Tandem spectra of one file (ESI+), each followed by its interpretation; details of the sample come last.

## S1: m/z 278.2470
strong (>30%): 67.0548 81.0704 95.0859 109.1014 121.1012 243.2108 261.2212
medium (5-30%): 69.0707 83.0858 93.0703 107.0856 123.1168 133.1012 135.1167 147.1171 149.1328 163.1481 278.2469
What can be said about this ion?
Ion formula C18H32NO+; adduct and structure open. Likely class: Fatty Acyls. RT 5.7 min.
Fragment ions: 67.0548 = C5H7+; 69.0707 = C5H9+; 81.0704 = C6H9+; 83.0858 = C6H11+; 93.0703 = C7H9+; 95.0859 = C7H11+; 107.0856 = C8H11+; 109.1014 = C8H13+; 121.1012 = C9H13+; 123.1168 = C9H15+; 133.1012 = C10H13+; 135.1167 = C10H15+; 147.1171 = C11H15+; 149.1328 = C11H17+; 163.1481 = C12H19+; 243.2108 = C18H27+ (H2O + NH3 lost); 261.2212 = C18H29O+ (NH3 lost); 278.2469 = C18H32NO+ precursor

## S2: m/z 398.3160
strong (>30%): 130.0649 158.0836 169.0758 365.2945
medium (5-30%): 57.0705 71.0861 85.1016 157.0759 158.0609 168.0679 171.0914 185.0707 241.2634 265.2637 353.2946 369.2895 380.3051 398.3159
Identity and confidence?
Ion C25H40N3O+; neutral C25H39N3O, RDBE 8; structure open. RT 5.5 min.
Fragment ions: 57.0705 = C4H9+; 71.0861 = C5H11+; 85.1016 = C6H13+; 130.0649 = C9H8N+; 157.0759 = C10H9N2+; 158.0609 = C10H8NO+; 158.0836 = C10H10N2+•; 169.0758 = C11H9N2+; 171.0914 = C11H11N2+; 185.0707 = C11H9N2O+; 241.2634 = C15H33N2+; 265.2637 = C17H33N2+; 353.2946 = C24H37N2+ (CH3NO lost); 369.2895 = C24H37N2O+ (CH3N lost); 398.3159 = C25H40N3O+ precursor

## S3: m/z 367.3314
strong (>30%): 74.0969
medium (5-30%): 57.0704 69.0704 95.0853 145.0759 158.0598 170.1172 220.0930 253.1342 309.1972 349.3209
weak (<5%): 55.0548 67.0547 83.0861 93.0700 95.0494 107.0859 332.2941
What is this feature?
Ion formula probably C22H43N2O2+. RT 5.3 min.
Fragment ions: 55.0548 = C4H7+; 57.0704 = C4H9+; 69.0704 = C5H9+; 74.0969 = C4H12N+; 83.0861 = C6H11+; 95.0853 = C7H11+; 170.1172 = C9H16NO2+; 332.2941 = C22H38NO+ (H2O + NH3 lost); 349.3209 = C22H41N2O+ (H2O lost)
Chance of each structure for C22H42N2O2 [M+H]+: N',N'-diethyloctadec-9-enediamide, CCN(CC)C(=O)CCCCCCCC=CCCCCCCCC(N)=O (0.09); other (0.91)

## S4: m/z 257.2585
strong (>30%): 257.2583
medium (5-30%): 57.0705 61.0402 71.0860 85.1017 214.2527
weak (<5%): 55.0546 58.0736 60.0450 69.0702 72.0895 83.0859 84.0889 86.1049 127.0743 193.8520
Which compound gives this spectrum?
C15H33N2O+; most likely C15H32N2O as [M+H]+. No structure assigned. RT 5.7 min.
Fragment ions: 55.0546 = C4H7+; 57.0705 = C4H9+; 60.0450 = C2H6NO+; 69.0702 = C5H9+; 71.0860 = C5H11+; 83.0859 = C6H11+; 85.1017 = C6H13+; 214.2527 = C14H32N+ (HNCO lost); 257.2583 = C15H33N2O+ precursor
Chance of each structure for C15H32N2O [M+H]+: tetradecylurea, CCCCCCCCCCCCCCNC(N)=O (0.07); 12-methyltridecylurea, CC(C)CCCCCCCCCCCNC(N)=O (0.07); N-methyl-N-tetradecylnitrous amide, CCCCCCCCCCCCCCN(C)N=O (0.07); other (0.79)

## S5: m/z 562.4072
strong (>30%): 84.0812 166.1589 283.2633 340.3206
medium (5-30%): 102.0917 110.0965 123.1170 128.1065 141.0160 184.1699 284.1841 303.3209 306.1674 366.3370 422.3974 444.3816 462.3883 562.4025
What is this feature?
C31H57NNaO6+; most likely C31H57NO6 as [M+Na]+. No structure assigned. RT 5.3 min.
Fragment ions: 84.0812 = C5H10N+; 102.0917 = C5H12NO+; 110.0965 = C7H12N+; 123.1170 = C9H15+; 128.1065 = C7H14NO+; 141.0160 = C4H6NaO4+; 166.1589 = C11H20N+; 184.1699 = C11H22NO+; 283.2633 = C18H35O2+; 284.1841 = C13H27NNaO4+; 306.1674 = C15H25NNaO4+; 340.3206 = C21H42NO2+; 366.3370 = C23H44NO2+; 422.3974 = C25H53NNaO2+; 444.3816 = C27H51NNaO2+; 562.4025 = C31H57NNaO6+ precursor
Chance of each structure for C31H57NO6 [M+Na]+: CCCCCCCCCCCCCCCC(=O)OCCN1C(C)(C)CC(OC(=O)CCC(=O)O)CC1(C)C (in silico) (0.19); other (0.81)

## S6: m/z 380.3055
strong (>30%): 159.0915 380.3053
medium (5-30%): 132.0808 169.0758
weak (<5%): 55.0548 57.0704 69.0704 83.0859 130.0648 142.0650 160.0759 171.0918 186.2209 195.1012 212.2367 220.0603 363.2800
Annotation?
Formula C25H37N3 ([M+H]+), rings plus double bonds: 9. No structure assigned. RT 5.0 min.
Fragment ions: 132.0808 = C9H10N+; 159.0915 = C10H11N2+; 169.0758 = C11H9N2+; 380.3053 = C25H38N3+ precursor

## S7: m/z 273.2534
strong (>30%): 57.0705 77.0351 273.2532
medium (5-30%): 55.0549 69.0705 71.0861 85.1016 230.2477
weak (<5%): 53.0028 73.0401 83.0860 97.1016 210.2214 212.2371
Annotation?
Ion formula C15H33N2O2+; adduct and structure open. RT 5.7 min.
Fragment ions: 55.0549 = C4H7+; 57.0705 = C4H9+; 69.0705 = C5H9+; 71.0861 = C5H11+; 83.0860 = C6H11+; 85.1016 = C6H13+; 97.1016 = C7H13+; 212.2371 = C14H30N+ (CH3NO2 lost); 230.2477 = C14H32NO+ (HNCO lost); 273.2532 = C15H33N2O2+ precursor

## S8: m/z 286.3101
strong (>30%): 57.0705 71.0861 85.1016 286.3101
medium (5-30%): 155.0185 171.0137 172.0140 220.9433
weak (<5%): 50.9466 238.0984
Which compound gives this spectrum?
Ion formula C18H40NO+; adduct and structure open. RT 5.6 min.
Fragment ions: 57.0705 = C4H9+; 71.0861 = C5H11+; 85.1016 = C6H13+; 286.3101 = C18H40NO+ precursor

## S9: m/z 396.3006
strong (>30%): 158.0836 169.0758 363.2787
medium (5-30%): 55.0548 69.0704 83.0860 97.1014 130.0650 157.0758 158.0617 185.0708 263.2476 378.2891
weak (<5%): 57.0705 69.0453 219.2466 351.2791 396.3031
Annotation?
Ion C25H38N3O+; neutral C25H37N3O, RDBE 9; structure open. RT 5.1 min.
Fragment ions: 55.0548 = C4H7+; 57.0705 = C4H9+; 69.0453 = C3H5N2+; 69.0704 = C5H9+; 83.0860 = C6H11+; 97.1014 = C7H13+; 130.0650 = C9H8N+; 157.0758 = C10H9N2+; 158.0836 = C10H10N2+•; 169.0758 = C11H9N2+; 185.0708 = C11H9N2O+; 263.2476 = C17H31N2+; 351.2791 = C24H35N2+ (CH3NO lost); 396.3031 = C25H38N3O+ precursor

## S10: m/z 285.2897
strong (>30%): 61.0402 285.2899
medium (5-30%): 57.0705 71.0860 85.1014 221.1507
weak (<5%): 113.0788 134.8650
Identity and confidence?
C17H37N2O+; most likely C17H36N2O as [M+H]+. No structure assigned. RT 5.1 min.
Fragment ions: 57.0705 = C4H9+; 71.0860 = C5H11+; 85.1014 = C6H13+; 285.2899 = C17H37N2O+ precursor
Chance of each structure for C17H36N2O [M+H]+: 14-methylpentadecylurea, CC(C)CCCCCCCCCCCCCNC(N)=O (0.13); other (0.87)

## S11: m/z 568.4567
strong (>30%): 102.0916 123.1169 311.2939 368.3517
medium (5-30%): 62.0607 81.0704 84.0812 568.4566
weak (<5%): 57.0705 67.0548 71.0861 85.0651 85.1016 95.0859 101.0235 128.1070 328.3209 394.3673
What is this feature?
Ion formula C33H62NO6+; adduct and structure open. RT 5.5 min.
Fragment ions: 57.0705 = C4H9+; 62.0607 = C2H8NO+; 81.0704 = C6H9+; 84.0812 = C5H10N+; 95.0859 = C7H11+; 102.0916 = C5H12NO+; 123.1169 = C9H15+; 311.2939 = C20H39O2+; 368.3517 = C23H46NO2+; 394.3673 = C25H48NO2+; 568.4566 = C33H62NO6+ precursor

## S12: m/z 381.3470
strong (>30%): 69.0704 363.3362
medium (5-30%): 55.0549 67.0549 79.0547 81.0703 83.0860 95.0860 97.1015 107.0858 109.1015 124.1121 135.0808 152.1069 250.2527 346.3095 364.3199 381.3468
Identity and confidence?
Ion formula C23H45N2O2+; adduct and structure open. RT 5.4 min.
Fragment ions: 55.0549 = C4H7+; 67.0549 = C5H7+; 69.0704 = C5H9+; 79.0547 = C6H7+; 81.0703 = C6H9+; 83.0860 = C6H11+; 95.0860 = C7H11+; 97.1015 = C7H13+; 107.0858 = C8H11+; 109.1015 = C8H13+; 124.1121 = C8H14N+; 135.0808 = C9H11O+; 152.1069 = C9H14NO+; 250.2527 = C17H32N+; 363.3362 = C23H43N2O+ (H2O lost); 381.3468 = C23H45N2O2+ precursor

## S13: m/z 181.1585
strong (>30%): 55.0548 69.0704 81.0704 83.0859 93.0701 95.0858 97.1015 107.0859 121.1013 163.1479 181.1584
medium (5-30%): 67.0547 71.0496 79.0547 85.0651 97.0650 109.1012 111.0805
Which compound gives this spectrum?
Ion formula C12H21O+; adduct and structure open. RT 5.2 min.
Fragment ions: 55.0548 = C4H7+; 67.0547 = C5H7+; 69.0704 = C5H9+; 71.0496 = C4H7O+; 79.0547 = C6H7+; 81.0704 = C6H9+; 83.0859 = C6H11+ (C6H10O lost); 85.0651 = C5H9O+ (C7H12 lost); 93.0701 = C7H9+ (C5H12O lost); 95.0858 = C7H11+ (C5H10O lost); 97.0650 = C6H9O+ (C6H12 lost); 97.1015 = C7H13+ (C5H8O lost); 107.0859 = C8H11+ (C4H10O lost); 109.1012 = C8H13+ (C4H8O lost); 111.0805 = C7H11O+ (C5H10 lost); 121.1013 = C9H13+ (C3H8O lost); 163.1479 = C12H19+ (H2O lost); 181.1584 = C12H21O+ precursor

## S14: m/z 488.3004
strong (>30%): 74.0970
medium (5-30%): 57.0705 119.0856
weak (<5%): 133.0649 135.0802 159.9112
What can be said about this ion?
Unknown. RT 5.2 min.

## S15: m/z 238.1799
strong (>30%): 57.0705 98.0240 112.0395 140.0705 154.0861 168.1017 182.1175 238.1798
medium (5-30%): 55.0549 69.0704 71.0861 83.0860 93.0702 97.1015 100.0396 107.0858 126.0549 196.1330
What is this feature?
Ion formula C14H24NO2+; adduct and structure open. RT 5.6 min.
Fragment ions: 55.0549 = C4H7+; 57.0705 = C4H9+; 69.0704 = C5H9+; 71.0861 = C5H11+; 83.0860 = C6H11+; 93.0702 = C7H9+; 97.1015 = C7H13+; 98.0240 = C4H4NO2+; 100.0396 = C4H6NO2+; 107.0858 = C8H11+; 112.0395 = C5H6NO2+; 126.0549 = C6H8NO2+; 140.0705 = C7H10NO2+ (C7H14 lost); 154.0861 = C8H12NO2+ (C6H12 lost); 168.1017 = C9H14NO2+ (C5H10 lost); 182.1175 = C10H16NO2+ (C4H8 lost); 196.1330 = C11H18NO2+ (C3H6 lost); 238.1798 = C14H24NO2+ precursor

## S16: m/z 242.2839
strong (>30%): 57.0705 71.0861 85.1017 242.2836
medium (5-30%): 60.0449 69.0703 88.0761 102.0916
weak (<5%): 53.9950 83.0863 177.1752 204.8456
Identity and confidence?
Ion formula C16H36N+; adduct and structure open. RT 5.7 min.
Fragment ions: 57.0705 = C4H9+; 69.0703 = C5H9+; 71.0861 = C5H11+; 85.1017 = C6H13+; 242.2836 = C16H36N+ precursor

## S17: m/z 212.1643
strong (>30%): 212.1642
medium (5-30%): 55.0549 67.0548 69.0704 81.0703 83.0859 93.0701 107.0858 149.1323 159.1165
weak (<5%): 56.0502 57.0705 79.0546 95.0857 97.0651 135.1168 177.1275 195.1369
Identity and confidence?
Ion formula C12H22NO2+; adduct and structure open. RT 5.7 min.
Fragment ions: 55.0549 = C4H7+; 56.0502 = C3H6N+; 57.0705 = C4H9+; 67.0548 = C5H7+; 69.0704 = C5H9+; 79.0546 = C6H7+; 81.0703 = C6H9+; 83.0859 = C6H11+; 93.0701 = C7H9+; 95.0857 = C7H11+; 97.0651 = C6H9O+; 107.0858 = C8H11+; 135.1168 = C10H15+ (C2H7NO2 lost); 149.1323 = C11H17+ (CH5NO2 lost); 159.1165 = C12H15+ (2 H2O + NH3 lost); 177.1275 = C12H17O+ (H2O + NH3 lost); 212.1642 = C12H22NO2+ precursor
Chance of each structure: 12-amino-12-oxododecanoic acid, NC(=O)CCCCCCCCCCC(=O)O as [M+H-H2O]+ (in silico) (0.06); azacyclotridecane-2,13-dione, O=C1CCCCCCCCCCC(=O)N1 as [M+H]+ (0.06); other (0.88)

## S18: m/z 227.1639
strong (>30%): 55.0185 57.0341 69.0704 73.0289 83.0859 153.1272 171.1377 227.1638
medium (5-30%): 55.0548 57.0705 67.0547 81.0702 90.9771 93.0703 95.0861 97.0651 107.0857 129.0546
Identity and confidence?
Ion formula C13H23O3+; adduct and structure open. RT 5.3 min.
Fragment ions: 55.0185 = C3H3O+; 55.0548 = C4H7+; 57.0341 = C3H5O+; 57.0705 = C4H9+; 67.0547 = C5H7+; 69.0704 = C5H9+; 73.0289 = C3H5O2+; 81.0702 = C6H9+; 83.0859 = C6H11+; 93.0703 = C7H9+; 95.0861 = C7H11+; 97.0651 = C6H9O+; 107.0857 = C8H11+; 129.0546 = C6H9O3+ (C7H14 lost); 153.1272 = C10H17O+ (C3H6O2 lost); 171.1377 = C10H19O2+ (C3H4O lost); 227.1638 = C13H23O3+ precursor
Chance of each structure for C13H22O3 [M+H]+: oxiran-2-ylmethyl dec-2-enoate, CCCCCCCC=CC(=O)OCC1CO1 (0.24); other (0.76)

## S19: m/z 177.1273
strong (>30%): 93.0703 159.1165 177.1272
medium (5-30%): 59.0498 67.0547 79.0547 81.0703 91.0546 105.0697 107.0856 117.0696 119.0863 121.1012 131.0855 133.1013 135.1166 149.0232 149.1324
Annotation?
Ion formula C12H17O+; adduct and structure open. RT 5.7 min.
Fragment ions: 59.0498 = C3H7O+; 67.0547 = C5H7+; 79.0547 = C6H7+ (C6H10O lost); 81.0703 = C6H9+ (C6H8O lost); 91.0546 = C7H7+ (C5H10O lost); 93.0703 = C7H9+ (C5H8O lost); 105.0697 = C8H9+ (C4H8O lost); 107.0856 = C8H11+ (C4H6O lost); 117.0696 = C9H9+ (C3H8O lost); 119.0863 = C9H11+ (C3H6O lost); 121.1012 = C9H13+ (C3H4O lost); 131.0855 = C10H11+ (C2H6O lost); 133.1013 = C10H13+ (C2H4O lost); 135.1166 = C10H15+ (C2H2O lost); 149.1324 = C11H17+ (CO lost); 159.1165 = C12H15+ (H2O lost); 177.1272 = C12H17O+ precursor

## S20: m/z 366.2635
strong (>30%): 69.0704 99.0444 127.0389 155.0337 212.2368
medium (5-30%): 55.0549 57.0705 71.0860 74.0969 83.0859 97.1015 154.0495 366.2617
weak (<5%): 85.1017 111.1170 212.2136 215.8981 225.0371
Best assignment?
Ion formula C21H36NO4+; adduct and structure open. RT 5.5 min.
Fragment ions: 55.0549 = C4H7+; 57.0705 = C4H9+; 69.0704 = C5H9+; 71.0860 = C5H11+; 74.0969 = C4H12N+; 83.0859 = C6H11+; 97.1015 = C7H13+; 99.0444 = C5H7O2+; 127.0389 = C6H7O3+; 154.0495 = C7H8NO3+; 155.0337 = C7H7O4+; 212.2368 = C14H30N+; 366.2617 = C21H36NO4+ precursor

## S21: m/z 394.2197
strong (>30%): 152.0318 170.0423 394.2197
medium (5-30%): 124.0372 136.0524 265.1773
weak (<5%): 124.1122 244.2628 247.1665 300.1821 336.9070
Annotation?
C19H33NNaO6+; most likely C19H33NO6 as [M+Na]+. No structure assigned. RT 5.1 min.
Fragment ions: 124.0372 = C4H7NNaO2+; 136.0524 = C8H8O2+•; 152.0318 = C5H7NNaO3+; 170.0423 = C5H9NNaO4+; 265.1773 = C14H26NaO3+; 394.2197 = C19H33NNaO6+ precursor

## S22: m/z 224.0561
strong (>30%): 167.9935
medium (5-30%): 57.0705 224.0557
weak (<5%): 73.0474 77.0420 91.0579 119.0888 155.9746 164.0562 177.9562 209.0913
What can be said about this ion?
C11H14NS2+; most likely C11H13NS2 as [M+H]+. No structure assigned. Likely class: Benzothiazoles. RT 5.7 min.
Fragment ions: 57.0705 = C4H9+; 167.9935 = C7H6NS2+ (C4H8 lost); 224.0557 = C11H14NS2+ precursor
Chance of each structure for C11H13NS2 [M+H]+: Butylcaptax, CCCCSc1nc2ccccc2s1 (0.24); 2-tert-butylsulfanyl-1,3-benzothiazole, CC(C)(C)Sc1nc2ccccc2s1 (0.07); 2-(2-methylpropylsulfanyl)-1,3-benzothiazole, CC(C)CSc1nc2ccccc2s1 (0.05); other (0.64)

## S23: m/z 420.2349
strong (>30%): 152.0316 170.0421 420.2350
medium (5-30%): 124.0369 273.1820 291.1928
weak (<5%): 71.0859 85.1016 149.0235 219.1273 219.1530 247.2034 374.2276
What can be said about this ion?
C21H35NNaO6+; most likely C21H35NO6 as [M+Na]+. No structure assigned. RT 5.3 min.
Fragment ions: 124.0369 = C4H7NNaO2+; 152.0316 = C5H7NNaO3+; 170.0421 = C5H9NNaO4+; 273.1820 = C16H26NaO2+; 291.1928 = C16H28NaO3+; 420.2350 = C21H35NNaO6+ precursor

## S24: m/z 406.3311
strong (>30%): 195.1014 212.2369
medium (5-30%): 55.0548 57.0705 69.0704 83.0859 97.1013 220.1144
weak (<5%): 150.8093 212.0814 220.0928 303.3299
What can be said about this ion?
Ion formula C25H44NO3+; adduct and structure open. RT 5.2 min.
Fragment ions: 55.0548 = C4H7+; 57.0705 = C4H9+; 69.0704 = C5H9+; 83.0859 = C6H11+; 97.1013 = C7H13+; 195.1014 = C11H15O3+; 212.2369 = C14H30N+

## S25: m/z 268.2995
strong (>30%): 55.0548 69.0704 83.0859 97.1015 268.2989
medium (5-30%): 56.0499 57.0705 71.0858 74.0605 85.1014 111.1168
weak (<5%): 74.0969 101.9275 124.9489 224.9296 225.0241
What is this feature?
Ion formula C18H38N+; adduct and structure open. RT 5.3 min.
Fragment ions: 55.0548 = C4H7+; 56.0499 = C3H6N+; 57.0705 = C4H9+; 69.0704 = C5H9+; 71.0858 = C5H11+; 83.0859 = C6H11+; 85.1014 = C6H13+; 97.1015 = C7H13+; 111.1168 = C8H15+; 268.2989 = C18H38N+ precursor

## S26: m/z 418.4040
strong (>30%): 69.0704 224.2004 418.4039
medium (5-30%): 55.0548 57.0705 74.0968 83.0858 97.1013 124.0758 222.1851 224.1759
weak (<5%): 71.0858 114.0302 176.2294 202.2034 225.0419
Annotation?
Ion formula C28H52NO+; adduct and structure open. RT 5.6 min.
Fragment ions: 55.0548 = C4H7+; 57.0705 = C4H9+; 69.0704 = C5H9+; 71.0858 = C5H11+; 74.0968 = C4H12N+; 83.0858 = C6H11+; 97.1013 = C7H13+; 124.0758 = C7H10NO+; 222.1851 = C14H24NO+; 224.2004 = C14H26NO+; 418.4039 = C28H52NO+ precursor

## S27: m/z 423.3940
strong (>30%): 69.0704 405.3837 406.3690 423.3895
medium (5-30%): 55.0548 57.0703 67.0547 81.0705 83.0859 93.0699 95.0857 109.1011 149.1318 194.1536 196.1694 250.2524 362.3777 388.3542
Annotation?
Ion formula C26H51N2O2+; adduct and structure open. RT 5.7 min.
Fragment ions: 55.0548 = C4H7+; 57.0703 = C4H9+; 67.0547 = C5H7+; 69.0704 = C5H9+; 81.0705 = C6H9+; 83.0859 = C6H11+; 93.0699 = C7H9+; 95.0857 = C7H11+; 109.1011 = C8H13+; 149.1318 = C11H17+; 194.1536 = C12H20NO+; 196.1694 = C12H22NO+; 250.2524 = C17H32N+; 362.3777 = C25H48N+ (CH3NO2 lost); 405.3837 = C26H49N2O+ (H2O lost); 406.3690 = C26H48NO2+ (NH3 lost)

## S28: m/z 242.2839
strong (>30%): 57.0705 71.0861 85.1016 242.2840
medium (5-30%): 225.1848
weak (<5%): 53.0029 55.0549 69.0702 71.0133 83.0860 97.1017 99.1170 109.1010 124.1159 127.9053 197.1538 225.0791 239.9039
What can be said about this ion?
Ion formula C16H36N+; adduct and structure open. RT 5.3 min.
Fragment ions: 57.0705 = C4H9+; 71.0861 = C5H11+; 85.1016 = C6H13+; 242.2840 = C16H36N+ precursor

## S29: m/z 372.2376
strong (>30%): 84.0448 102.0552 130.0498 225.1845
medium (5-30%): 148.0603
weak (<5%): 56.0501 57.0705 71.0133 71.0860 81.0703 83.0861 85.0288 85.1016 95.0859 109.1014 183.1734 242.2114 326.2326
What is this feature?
C19H34NO6+; most likely C19H33NO6 as [M+H]+. No structure assigned. RT 5.1 min.
Fragment ions: 57.0705 = C4H9+; 71.0133 = C3H3O2+; 84.0448 = C4H6NO+; 102.0552 = C4H8NO2+; 130.0498 = C5H8NO3+; 148.0603 = C5H10NO4+; 225.1845 = C14H25O2+; 242.2114 = C14H28NO2+
Chance of each structure for C19H33NO6 [M+H]+: CCCCCCCCCCCC(=O)CC(=O)NC(CCC(=O)O)C(=O)O (in silico) (0.11); CCCCCCCCCCCCC(=O)C(=O)NC(CCC(=O)O)C(=O)O (in silico) (0.04); other (0.85)

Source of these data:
Organisms in the study include: Pseudomonas fluorescens CHA0, Pseudomonas donghuensis, Pseudomonas chlororaphis
Acquired on: Q Exactive HF
Preparation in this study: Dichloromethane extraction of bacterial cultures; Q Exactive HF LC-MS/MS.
Sample metadata: extract: dichloromethane
Data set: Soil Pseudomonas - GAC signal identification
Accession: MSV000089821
